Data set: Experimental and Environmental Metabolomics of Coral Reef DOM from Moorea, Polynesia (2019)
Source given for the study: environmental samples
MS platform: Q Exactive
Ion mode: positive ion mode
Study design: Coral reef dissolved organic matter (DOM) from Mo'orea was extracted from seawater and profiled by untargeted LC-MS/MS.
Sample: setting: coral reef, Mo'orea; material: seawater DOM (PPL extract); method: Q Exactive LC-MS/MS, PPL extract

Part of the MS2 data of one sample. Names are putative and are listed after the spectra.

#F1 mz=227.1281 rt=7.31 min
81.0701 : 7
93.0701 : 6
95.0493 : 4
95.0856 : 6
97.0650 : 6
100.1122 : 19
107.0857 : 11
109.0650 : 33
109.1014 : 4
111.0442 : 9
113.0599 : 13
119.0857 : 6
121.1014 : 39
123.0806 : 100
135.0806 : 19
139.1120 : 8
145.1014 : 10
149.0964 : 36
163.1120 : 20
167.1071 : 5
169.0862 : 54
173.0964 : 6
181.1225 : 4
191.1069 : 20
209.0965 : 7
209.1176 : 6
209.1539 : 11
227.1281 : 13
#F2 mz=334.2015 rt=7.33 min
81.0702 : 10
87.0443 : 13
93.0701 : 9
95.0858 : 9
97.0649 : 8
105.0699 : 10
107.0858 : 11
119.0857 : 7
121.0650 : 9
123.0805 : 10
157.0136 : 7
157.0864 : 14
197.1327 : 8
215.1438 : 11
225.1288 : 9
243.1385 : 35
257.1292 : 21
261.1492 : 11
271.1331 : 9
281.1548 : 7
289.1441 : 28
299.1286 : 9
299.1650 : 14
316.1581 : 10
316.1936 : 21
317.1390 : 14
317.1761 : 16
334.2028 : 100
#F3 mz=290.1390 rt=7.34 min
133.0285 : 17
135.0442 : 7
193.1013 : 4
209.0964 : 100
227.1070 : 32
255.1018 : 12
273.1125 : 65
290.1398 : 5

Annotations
F1 (227.1281): The ion is C12H19O4+.
Peak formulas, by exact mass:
  81.0701: C6H9+
  93.0701: C7H9+
  95.0493: C6H7O+
  95.0856: C7H11+
  97.0650: C6H9O+
  107.0857: C8H11+
  109.0650: C7H9O+
  111.0442: C6H7O2+
  113.0599: C6H9O2+
  119.0857: C9H11+
  121.1014: C9H13+
  123.0806: C8H11O+
  135.0806: C9H11O+ (C3H8O3 lost)
  139.1120: C9H15O+ (C3H4O3 lost)
  145.1014: C11H13+ (CH6O4 lost)
  149.0964: C10H13O+ (C2H6O3 lost)
  163.1120: C11H15O+ (CH2O2 + H2O lost)
  167.1071: C10H15O2+ (C2H4O2 lost)
  169.0862: C9H13O3+ (C3H6O lost)
  173.0964: C12H13O+ (3 H2O lost)
  181.1225: C11H17O2+ (CH2O2 lost)
  191.1069: C12H15O2+ (2 H2O lost)
  209.1176: C12H17O3+ (H2O lost)
  227.1281: C12H19O4+ (precursor)
F2 (334.2015): The ion is C19H28NO4+.
Peak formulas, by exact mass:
  81.0702: C6H9+
  87.0443: C4H7O2+
  93.0701: C7H9+
  95.0858: C7H11+
  97.0649: C6H9O+
  105.0699: C8H9+
  107.0858: C8H11+
  119.0857: C9H11+
  121.0650: C8H9O+
  123.0805: C8H11O+
  157.0864: C8H13O3+
  197.1327: C15H17+
  215.1438: C15H19O+
  243.1385: C16H19O2+ (C3H9NO2 lost)
  261.1492: C16H21O3+ (C3H7NO lost)
  271.1331: C17H19O3+ (C2H9NO lost)
  281.1548: C19H21O2+ (2 H2O + NH3 lost)
  289.1441: C17H21O4+ (C2H7N lost)
  299.1650: C19H23O3+ (H2O + NH3 lost)
  317.1761: C19H25O4+ (NH3 lost)
  334.2028: C19H28NO4+ (precursor)
F3 (290.1390): The ion is C16H20NO4+.
Peak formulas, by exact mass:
  133.0285: C8H5O2+
  135.0442: C8H7O2+
  193.1013: C15H13+ (CH7NO4 lost)
  209.0964: C15H13O+ (CH7NO3 lost)
  227.1070: C15H15O2+ (CH5NO2 lost)
  255.1018: C16H15O3+ (H2O + NH3 lost)
  273.1125: C16H17O4+ (NH3 lost)
  290.1398: C16H20NO4+ (precursor)
